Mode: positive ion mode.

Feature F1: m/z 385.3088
55.054 : 38 [C4H7+], 57.070 : 81 [C4H9+], 69.070 : 96 [C5H9+], 71.085 : 55 [C5H11+], 81.070 : 47 [C6H9+], 83.085 : 61 [C6H11+]
93.070 : 37 [C7H9+], 95.085 : 77 [C7H11+], 97.101 : 68 [C7H13+], 107.085 : 65 [C8H11+], 109.101 : 65 [C8H13+], 119.085 : 75 [C9H11+]
121.101 : 47 [C9H13+], 133.101 : 55 [C10H13+], 145.101 : 60 [C11H13+], 157.101 : 57 [C12H13+], 159.116 : 53 [C12H15+], 171.116 : 50 [C13H15+]
173.132 : 38 [C13H17+], 185.132 : 44 [C14H17+], 367.298 : 44 [C26H39O+ loss of H2O], 385.309 : 100 [C26H41O2+ (precursor)]
Annotation: The ion is C26H41O2+. Class: Prenol lipids. Estimated probability 1.00. Observed at 6.1 min.

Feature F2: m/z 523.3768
57.070 : 38 [C4H9+], 69.070 : 42 [C5H9+], 71.085 : 26 [C5H11+], 81.033 : 100 [C5H5O+], 81.070 : 28 [C6H9+], 83.085 : 26 [C6H11+]
93.070 : 24 [C7H9+], 95.085 : 31 [C7H11+], 97.101 : 27 [C7H13+], 105.070 : 28 [C8H9+], 107.085 : 27 [C8H11+], 109.101 : 23 [C8H13+]
119.085 : 39 [C9H11+], 131.085 : 25 [C10H11+], 133.101 : 23 [C10H13+], 141.054 : 23 [C7H9O3+], 145.101 : 30 [C11H13+], 157.101 : 33 [C12H13+]
159.116 : 25 [C12H15+], 171.116 : 26 [C13H15+], 197.132 : 21 [C15H17+], 523.377 : 42 [C34H51O4+ (precursor)]
Annotation: The ion is C34H51O4+. Class: Prenol lipids. Estimated probability 1.00. Observed at 6.0 min.

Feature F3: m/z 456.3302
56.050 : 62 [C3H6N+], 67.054 : 7 [C5H7+], 69.070 : 8 [C5H9+], 74.060 : 7 [C3H8NO+], 81.070 : 9 [C6H9+], 83.085 : 5 [C6H11+]
95.085 : 10 [C7H11+], 102.055 : 32 [C4H8NO2+], 109.101 : 5 [C8H13+], 119.085 : 12 [C9H11+], 130.086 : 4 [C6H12NO2+], 148.096 : 36 [C6H14NO3+]
158.081 : 16 [C7H12NO3+], 176.091 : 8 [C7H14NO4+], 194.102 : 100 [C7H16NO5+], 203.106 : 5 [C13H15O2+], 314.276 : 6, 337.272 : 16 [C21H37O3+ loss of C4H9NO3]
364.283 : 34 [C22H38NO3+ loss of C3H8O3], 365.287 : 5, 438.320 : 5 [C25H44NO5+ loss of H2O], 456.331 : 29 [C25H46NO6+ (precursor)]
Annotation: Likely formula C25H45NO6 ([M+H]+, ion C25H46NO6+). Estimated probability 0.95. Observed at 6.4 min.

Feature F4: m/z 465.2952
55.054 : 6, 57.034 : 7, 57.070 : 13, 67.054 : 8, 69.070 : 20, 71.049 : 7
71.085 : 8, 81.070 : 15 [C6H9+], 83.085 : 17 [C6H11+], 93.070 : 7 [C7H9+], 95.085 : 16 [C7H11+], 97.101 : 12 [C7H13+]
98.984 : 11 [H4O4P+], 107.085 : 5 [C8H11+], 109.101 : 10 [C8H13+], 121.101 : 9 [C9H13+], 127.015 : 10 [C2H8O4P+], 135.116 : 11 [C10H15+]
155.010 : 14 [C3H8O5P+], 183.041 : 33 [C5H12O5P+], 339.288 : 100 [C21H39O3+ loss of C2H7O4P], 340.291 : 15
Annotation: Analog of LPA 18:1; mass difference +28.0313, +C2H4. 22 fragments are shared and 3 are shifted. Formula C23H45O7P, [M+H]+. The formula is firmer than the structure. Observed at 7.4 min.

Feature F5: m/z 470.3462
67.054 : 5 [C5H7+], 69.070 : 5 [C5H9+], 70.065 : 60 [C4H8N+], 81.070 : 8 [C6H9+], 83.085 : 3, 88.039 : 6 [C3H6NO2+]
88.075 : 4, 95.085 : 7 [C7H11+], 107.085 : 3, 109.101 : 3, 116.070 : 42 [C5H10NO2+], 144.102 : 3
162.112 : 33 [C7H16NO3+], 172.096 : 6 [C8H14NO3+], 177.088 : 3, 207.098 : 3, 208.117 : 100 [C8H18NO5+], 209.120 : 4
337.273 : 9 [C21H37O3+ loss of C5H11NO3], 378.299 : 7 [C23H40NO3+ loss of C3H8O3], 424.339 : 3, 470.346 : 71 [C26H48NO6+ (precursor)]
Annotation: The ion is C26H48NO6+. Estimated probability 0.95. Observed at 6.5 min.

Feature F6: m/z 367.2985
57.070 : 35 [C4H9+], 69.070 : 31 [C5H9+], 71.085 : 15 [C5H11+], 81.070 : 19 [C6H9+], 83.085 : 17 [C6H11+], 95.085 : 27 [C7H11+]
97.101 : 21 [C7H13+], 105.070 : 15 [C8H9+], 107.085 : 22 [C8H11+], 109.101 : 22 [C8H13+], 119.085 : 35 [C9H11+], 121.101 : 16 [C9H13+]
133.101 : 18 [C10H13+], 145.101 : 20 [C11H13+], 157.101 : 26 [C12H13+], 159.116 : 21 [C12H15+], 171.116 : 22 [C13H15+ loss of C13H24O], 185.132 : 19 [C14H17+ loss of C12H22O]
227.143 : 15 [C16H19O+ loss of C10H20], 255.174 : 16 [C18H23O+ loss of C8H16], 349.288 : 20 [C26H37+ loss of H2O], 367.298 : 100 [C26H39O+ (precursor)]
Annotation: Best ion formula, uncertain: C26H39O+. Estimated probability 0.86. Possibly an in-source product of F1. Observed at 6.1 min.

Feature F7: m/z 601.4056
111.005 : 6 [C3H4NaO3+], 179.067 : 2 [C8H12NaO3+], 181.046 : 2 [C7H10NaO4+], 196.070 : 3, 221.114 : 2 [C11H18NaO3+], 223.093 : 2 [C10H16NaO4+]
245.150 : 3 [C14H22NaO2+], 251.088 : 3 [C11H16NaO5+], 266.112 : 2, 295.114 : 1 [C13H20NaO6+], 333.166 : 6 [C17H26NaO5+], 351.176 : 16 [C17H28NaO6+]
352.180 : 2, 477.368 : 3 [C31H50NaO2+ loss of C3H8O5], 495.379 : 8 [C31H52NaO3+ loss of C3H6O4], 503.384 : 1, 521.395 : 5 [C33H54NaO3+ loss of CH4O4], 539.407 : 1 [C33H56NaO4+ loss of CH2O3]
565.384 : 3, 583.395 : 15 [C34H56NaO6+ loss of H2O], 584.399 : 2, 601.406 : 100 [C34H58NaO7+ (precursor)]
Annotation: Likely formula C34H58O7 ([M+Na]+, ion C34H58NaO7+). Estimated probability 0.98. Observed at 7.0 min.

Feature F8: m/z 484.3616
57.070 : 3, 58.065 : 10 [C3H8N+], 67.054 : 4 [C5H7+], 69.070 : 3, 71.085 : 3, 81.070 : 5 [C6H9+]
83.085 : 3, 84.081 : 78 [C5H10N+], 95.085 : 6 [C7H11+], 97.101 : 3, 102.055 : 23 [C4H8NO2+], 102.091 : 3
109.101 : 4 [C8H13+], 130.086 : 68 [C6H12NO2+], 176.128 : 29 [C8H18NO3+], 198.112 : 2, 222.133 : 89 [C9H20NO5+], 223.136 : 4
313.272 : 7 [C19H37O3+ loss of C8H13NO3], 337.274 : 6 [C21H37O3+ loss of C6H13NO3], 438.358 : 5 [C26H48NO4+ loss of CH2O2], 484.363 : 100 [C27H50NO6+ (precursor)]
Annotation: Likely formula C27H49NO6 ([M+H]+, ion C27H50NO6+). Estimated probability 0.89. Observed at 6.6 min.

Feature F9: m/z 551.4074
57.070 : 48 [C4H9+], 69.070 : 41 [C5H9+], 71.085 : 50 [C5H11+], 81.033 : 29 [C5H5O+], 81.070 : 25 [C6H9+], 83.085 : 25 [C6H11+]
85.101 : 37 [C6H13+], 89.059 : 34, 93.070 : 25 [C7H9+], 95.085 : 31 [C7H11+], 97.028 : 27 [C5H5O2+], 97.101 : 23 [C7H13+]
107.085 : 26 [C8H11+], 119.085 : 35 [C9H11+], 121.065 : 27 [C8H9O+], 121.101 : 29 [C9H13+], 133.101 : 26 [C10H13+], 145.101 : 25 [C11H13+]
159.116 : 35 [C12H15+], 171.116 : 26 [C13H15+], 173.132 : 27 [C13H17+], 551.409 : 100 [C36H55O4+ (precursor)]
Annotation: The ion is C36H55O4+. Estimated probability 0.94. Observed at 6.9 min.

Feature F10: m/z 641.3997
111.005 : 4 [C3H4NaO3+], 178.060 : 2, 191.067 : 1, 245.150 : 8 [C14H22NaO2+], 248.101 : 2, 271.166 : 2 [C16H24NaO2+]
273.145 : 2 [C15H22NaO3+], 273.218 : 1, 315.156 : 2 [C17H24NaO4+], 331.223 : 4 [C19H32NaO3+], 333.166 : 5 [C17H26NaO5+], 485.322 : 11 [C28H46NaO5+ loss of C8H12O3]
486.325 : 2, 493.363 : 10 [C31H50NaO3+ loss of C5H8O5], 494.366 : 2, 519.379 : 3 [C33H52NaO3+ loss of C3H6O5], 553.385 : 44 [C33H54NaO5+ loss of C3H4O3], 554.387 : 9
579.400 : 9 [C35H56NaO5+ loss of CH2O3], 580.405 : 2, 581.379 : 3 [C34H54NaO6+ loss of C2H4O2], 641.400 : 100 [C36H58NaO8+ (precursor)]
Annotation: Likely formula C36H58O8 ([M+Na]+, ion C36H58NaO8+). Estimated probability 0.98. Observed at 6.9 min.

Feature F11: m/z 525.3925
57.070 : 80 [C4H9+], 69.070 : 100 [C5H9+], 71.085 : 69 [C5H11+], 81.033 : 77 [C5H5O+], 83.085 : 58 [C6H11+], 85.101 : 51 [C6H13+]
93.070 : 52 [C7H9+], 95.085 : 49 [C7H11+], 97.101 : 46 [C7H13+], 105.070 : 43 [C8H9+], 107.085 : 46 [C8H11+], 119.085 : 61 [C9H11+]
121.101 : 64 [C9H13+], 133.101 : 50 [C10H13+], 145.101 : 57 [C11H13+], 157.101 : 42 [C12H13+], 159.116 : 82 [C12H15+], 171.116 : 43 [C13H15+]
173.132 : 43 [C13H17+], 187.148 : 48 [C14H19+], 507.382 : 59 [C34H51O3+ loss of H2O], 525.393 : 73 [C34H53O4+ (precursor)]
Annotation: The ion is C34H53O4+. Class: Prenol lipids. Estimated probability 1.00. Observed at 7.0 min.

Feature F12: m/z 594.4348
57.070 : 21 [C4H9+], 69.070 : 50 [C5H9+], 81.070 : 36 [C6H9+], 83.085 : 41 [C6H11+], 93.070 : 30 [C7H9+], 95.085 : 37 [C7H11+]
97.101 : 25 [C7H13+], 105.070 : 22 [C8H9+], 107.085 : 31 [C8H11+], 109.064 : 23 [C7H9O+], 109.101 : 54 [C8H13+], 119.085 : 30 [C9H11+]
121.101 : 25 [C9H13+], 131.085 : 38 [C10H11+], 133.101 : 19 [C10H13+], 137.096 : 23 [C9H13O+], 145.101 : 27 [C11H13+], 161.132 : 30 [C12H17+]
194.117 : 24 [C11H16NO2+], 231.210 : 21 [C17H27+], 240.985 : 40, 249.221 : 100 [C17H29O+]
Annotation: Best ion formula, uncertain: C34H60NO7+. Estimated probability 0.61. Observed at 6.5 min.

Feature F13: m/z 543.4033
57.070 : 69, 69.070 : 78 [C5H9+], 71.085 : 54, 81.033 : 70, 83.085 : 47 [C6H11+], 85.101 : 43 [C6H13+]
93.070 : 39 [C7H9+], 95.085 : 41 [C7H11+], 97.101 : 36 [C7H13+], 107.085 : 40 [C8H11+], 119.085 : 46 [C9H11+], 121.101 : 56 [C9H13+]
133.101 : 43 [C10H13+], 145.101 : 60 [C11H13+], 147.116 : 37 [C11H15+], 159.116 : 100 [C12H15+], 173.132 : 43 [C13H17+], 187.148 : 74 [C14H19+]
200.164 : 37, 211.148 : 36 [C16H19+], 299.272 : 38, 369.314 : 46
Annotation: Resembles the [M+H-H2O]+ spectrum of Alisol F 24-acetate (CC(=O)OC(C1CC(C)C2=C3CC(O)C4C5(C)CCC(=O)C(C)(C)C5CCC4(C)C3(C)CC2O1)C(C)(C)O, m/z 513.3575); the precursor differs by +C2H6. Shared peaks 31, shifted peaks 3. That gives C34H55O5+. Treat the relationship as a lead only. Observed at 7.0 min.

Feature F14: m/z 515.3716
57.070 : 48 [C4H9+], 69.070 : 74 [C5H9+], 71.085 : 41 [C5H11+], 81.033 : 66 [C5H5O+], 81.070 : 42 [C6H9+], 83.085 : 42 [C6H11+]
93.070 : 32 [C7H9+], 95.085 : 51 [C7H11+], 97.028 : 33 [C5H5O2+], 97.101 : 43 [C7H13+], 107.085 : 43 [C8H11+], 109.101 : 36 [C8H13+]
119.085 : 100 [C9H11+], 121.101 : 32 [C9H13+], 131.085 : 27 [C10H11+], 133.101 : 33 [C10H13+], 145.101 : 40 [C11H13+], 157.101 : 37 [C12H13+]
159.116 : 34 [C12H15+], 171.116 : 30 [C13H15+], 497.361 : 47 [C32H49O4+ loss of H2O], 515.372 : 58 [C32H51O5+ (precursor)]
Annotation: Best ion formula, uncertain: C32H51O5+. Estimated probability 0.69. Observed at 6.0 min.

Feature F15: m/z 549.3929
57.070 : 55 [C4H9+], 69.070 : 61 [C5H9+], 71.085 : 38 [C5H11+], 81.033 : 37 [C5H5O+], 81.070 : 49 [C6H9+], 93.070 : 41 [C7H9+]
95.085 : 56 [C7H11+], 97.101 : 43 [C7H13+], 105.070 : 49 [C8H9+], 107.085 : 40 [C8H11+], 109.101 : 41 [C8H13+], 119.085 : 65 [C9H11+]
133.101 : 38 [C10H13+], 145.101 : 48 [C11H13+], 157.101 : 47 [C12H13+], 159.117 : 38 [C12H15+], 171.116 : 51 [C13H15+], 183.116 : 34 [C14H15+]
195.116 : 33 [C15H15+], 197.132 : 41 [C15H17+], 531.384 : 35, 549.394 : 100 [C36H53O4+ (precursor)]
Annotation: The ion is C36H53O4+. This ion alone may not settle the call. Estimated probability 0.95. Observed at 6.0 min.

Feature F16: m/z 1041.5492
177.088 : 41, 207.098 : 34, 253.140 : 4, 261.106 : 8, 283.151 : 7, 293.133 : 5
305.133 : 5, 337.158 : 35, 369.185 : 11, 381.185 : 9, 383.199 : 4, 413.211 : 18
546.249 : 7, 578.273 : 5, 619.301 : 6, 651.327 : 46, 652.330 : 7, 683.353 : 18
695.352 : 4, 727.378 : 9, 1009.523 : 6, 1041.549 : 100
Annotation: Not annotated. Observed at 6.7 min.

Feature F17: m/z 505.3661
57.070 : 29 [C4H9+], 69.070 : 29 [C5H9+], 71.085 : 18 [C5H11+], 81.033 : 100 [C5H5O+], 83.085 : 19 [C6H11+], 95.085 : 22 [C7H11+]
97.101 : 20 [C7H13+], 105.070 : 20 [C8H9+], 107.085 : 17 [C8H11+], 119.085 : 32 [C9H11+], 131.085 : 17 [C10H11+], 141.054 : 22 [C7H9O3+]
145.101 : 21 [C11H13+], 157.101 : 22 [C12H13+], 159.116 : 17 [C12H15+], 169.101 : 17 [C13H13+], 171.116 : 20 [C13H15+], 183.116 : 17 [C14H15+]
195.116 : 18 [C15H15+], 197.132 : 16 [C15H17+], 487.355 : 16 [C34H47O2+ loss of H2O], 505.366 : 82 [C34H49O3+ (precursor)]
Annotation: Best ion formula, uncertain: C34H49O3+. Estimated probability 0.76. Observed at 6.1 min.

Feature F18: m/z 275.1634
79.054 : 18 [C6H7+ loss of C11H16O3], 81.070 : 27 [C6H9+ loss of C11H14O3], 93.070 : 20 [C7H9+ loss of C10H14O3], 105.070 : 36 [C8H9+ loss of C9H14O3], 117.070 : 22 [C9H9+ loss of C8H14O3], 119.085 : 25 [C9H11+ loss of C8H12O3]
129.069 : 21 [C10H9+ loss of C7H14O3], 131.085 : 49 [C10H11+ loss of C7H12O3], 143.085 : 19 [C11H11+ loss of C6H12O3], 145.101 : 42 [C11H13+ loss of C6H10O3], 147.116 : 46 [C11H15+ loss of C6H8O3], 155.085 : 26 [C12H11+ loss of C5H12O3]
157.101 : 27 [C12H13+ loss of C5H10O3], 169.101 : 27 [C13H13+ loss of C4H10O3], 171.116 : 34 [C13H15+ loss of C4H8O3], 173.132 : 100 [C13H17+ loss of C4H6O3], 187.148 : 21 [C14H19+ loss of C3H4O3], 197.132 : 77 [C15H17+ loss of C2H6O3]
211.148 : 26 [C16H19+ loss of CH2O2 + H2O], 215.142 : 53 [C15H19O+ loss of C2H4O2], 257.153 : 66 [C17H21O2+ loss of H2O], 275.163 : 60 [C17H23O3+ (precursor)]
Annotation: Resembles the [M+H-H2O]+ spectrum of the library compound (COC(=O)C1(C)CCCC2(C)C3CCC4CC3(CCC12)CC4C(=O)O, m/z 331.2268); the precursor differs by -C4H8. (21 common, 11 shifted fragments) Ion formula C17H23O3+. The formula is firmer than the structure. Observed at 6.0 min.

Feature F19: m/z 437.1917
69.070 : 1 [C5H9+], 81.070 : 1 [C6H9+], 95.086 : 1 [C7H11+], 109.101 : 1 [C8H13+], 259.093 : 1 [C13H16NaO4+ loss of C11H14O2], 303.119 : 10 [C15H20NaO5+ loss of C9H10O]
304.122 : 1, 437.192 : 100 [C24H30NaO6+ (precursor)]
Annotation: Likely formula C24H30O6 ([M+Na]+, ion C24H30NaO6+). Estimated probability 0.97. Observed at 6.3 min.
Candidates for C24H30O6 [M+Na]+, with the chance of each: Dimethyldibenzylidene sorbitol, Cc1ccc(C2OC3COC(c4ccc(C)c(C)c4)OC3C(C(O)CO)O2)cc1C: 0.23; CCc1ccc(C2OC3COC(c4ccc(CC)cc4)OC3C(C(O)CO)O2)cc1: 0.05; Cc1ccc(C2OC3COC(c4ccc(C)cc4C)OC3C(C(O)CO)O2)c(C)c1: 0.05; Cc1ccc(C2OCC(C3OC(c4ccc(C)c(C)c4)OC3C(O)CO)O2)cc1C: 0.04; none of these: 0.63

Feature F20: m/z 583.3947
111.005 : 5 [C3H4NaO3+], 178.060 : 2, 179.067 : 2, 245.150 : 11 [C14H22NaO2+], 248.101 : 1, 271.166 : 3 [C16H24NaO2+]
333.166 : 5 [C17H26NaO5+], 427.316 : 6 [C26H44NaO3+ loss of C8H12O3], 495.379 : 66 [C31H52NaO3+ loss of C3H4O3], 496.383 : 10, 521.395 : 15 [C33H54NaO3+ loss of CH2O3], 522.397 : 3
583.395 : 100 [C34H56NaO6+ (precursor)]
Annotation: Likely formula C34H56O6 ([M+Na]+, ion C34H56NaO6+). Class: Prenol lipids. Estimated probability 0.95. Observed at 7.4 min.

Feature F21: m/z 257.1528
79.054 : 8 [C6H7+ loss of C11H14O2], 81.070 : 18 [C6H9+ loss of C11H12O2], 105.070 : 8 [C8H9+ loss of C9H12O2], 117.070 : 7 [C9H9+ loss of C8H12O2], 119.085 : 7 [C9H11+ loss of C8H10O2], 129.070 : 11 [C10H9+ loss of C7H12O2]
131.085 : 14 [C10H11+ loss of C7H10O2], 141.069 : 8 [C11H9+ loss of C6H12O2], 143.085 : 14 [C11H11+ loss of C6H10O2], 145.101 : 9 [C11H13+ loss of C6H8O2], 155.085 : 19 [C12H11+ loss of C5H10O2], 157.101 : 10 [C12H13+ loss of C5H8O2]
169.101 : 23 [C13H13+ loss of C4H8O2], 171.116 : 7 [C13H15+ loss of C4H6O2], 183.116 : 10 [C14H15+ loss of C3H6O2], 195.116 : 14 [C15H15+ loss of C2H6O2], 197.132 : 84 [C15H17+ loss of C2H4O2], 198.135 : 7
211.148 : 31 [C16H19+ loss of CH2O2], 221.132 : 14 [C17H17+ loss of 2 H2O], 239.142 : 20 [C17H19O+ loss of H2O], 257.153 : 100 [C17H21O2+ (precursor)]
Annotation: The ion is C17H21O2+. Estimated probability 1.00. Possibly an in-source product of F18. Observed at 6.1 min.

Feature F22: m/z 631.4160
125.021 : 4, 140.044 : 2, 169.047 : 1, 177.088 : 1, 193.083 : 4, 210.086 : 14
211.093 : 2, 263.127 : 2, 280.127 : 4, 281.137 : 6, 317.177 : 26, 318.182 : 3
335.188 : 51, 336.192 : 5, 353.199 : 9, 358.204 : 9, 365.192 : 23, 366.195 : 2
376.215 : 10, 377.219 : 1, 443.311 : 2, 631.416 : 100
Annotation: No annotation. Observed at 6.4 min.

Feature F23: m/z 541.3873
57.070 : 69 [C4H9+], 69.070 : 82 [C5H9+], 71.085 : 57 [C5H11+], 81.033 : 100 [C5H5O+], 81.070 : 41 [C6H9+], 83.085 : 56 [C6H11+]
85.101 : 42 [C6H13+], 93.070 : 47 [C7H9+], 95.085 : 63 [C7H11+], 97.101 : 48 [C7H13+], 107.085 : 43 [C8H11+], 109.101 : 51 [C8H13+]
119.085 : 61 [C9H11+], 133.101 : 53 [C10H13+], 145.101 : 42 [C11H13+], 157.101 : 50 [C12H13+], 159.116 : 46 [C12H15+], 185.132 : 43 [C14H17+]
249.221 : 40 [C17H29O+], 315.267 : 59 [C22H35O+], 385.309 : 66 [C26H41O2+ loss of C8H12O3], 541.388 : 60 [C34H53O5+ (precursor)]
Annotation: The ion is C34H53O5+. Estimated probability 0.99. Observed at 6.4 min.

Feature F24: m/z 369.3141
57.070 : 51 [C4H9+], 69.070 : 57 [C5H9+], 71.085 : 45 [C5H11+], 81.070 : 39 [C6H9+], 83.085 : 41 [C6H11+], 85.101 : 30 [C6H13+]
93.070 : 24 [C7H9+], 95.085 : 46 [C7H11+], 97.101 : 30 [C7H13+], 107.085 : 32 [C8H11+], 109.101 : 32 [C8H13+], 119.085 : 35 [C9H11+]
121.101 : 35 [C9H13+], 123.117 : 27 [C9H15+], 133.101 : 31 [C10H13+], 145.101 : 41 [C11H13+], 159.116 : 59 [C12H15+], 173.132 : 30 [C13H17+ loss of C13H24O]
187.148 : 40 [C14H19+ loss of C12H22O], 211.148 : 25 [C16H19+ loss of C10H22O], 257.189 : 34 [C18H25O+ loss of C8H16], 369.314 : 100 [C26H41O+ (precursor)]
Annotation: The ion is C26H41O+. Estimated probability 0.98. Observed at 7.0 min.

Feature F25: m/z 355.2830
55.054 : 26 [C4H7+], 57.034 : 18 [C3H5O+], 57.070 : 53 [C4H9+], 67.054 : 51 [C5H7+], 69.070 : 61 [C5H9+], 71.085 : 60 [C5H11+]
81.070 : 100 [C6H9+], 83.085 : 57 [C6H11+], 85.101 : 24 [C6H13+], 93.070 : 19 [C7H9+], 95.085 : 98 [C7H11+], 97.101 : 49 [C7H13+]
109.101 : 62 [C8H13+], 121.101 : 24 [C9H13+], 123.117 : 30 [C9H15+], 133.101 : 20 [C10H13+], 141.127 : 19 [C9H17O+], 155.143 : 35 [C10H19O+]
161.132 : 18 [C12H17+ loss of C9H22O4], 245.226 : 26 [C18H29+ loss of C3H10O4], 263.236 : 26 [C18H31O+ loss of C3H8O3], 355.283 : 97 [C21H39O4+ (precursor)]
Annotation: Likely formula C21H38O4 ([M+H]+, ion C21H39O4+). Estimated probability 0.94. Observed at 6.9 min.

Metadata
Source: Alternaria
MS platform: Q Exactive
Method: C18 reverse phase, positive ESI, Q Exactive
Material: fungal culture extract
Extract: ethyl acetate
Time: 3 weeks
Dataset: Chemical and Genetic Fungal Diversity
Keywords: LCMS, ALTERNARIA
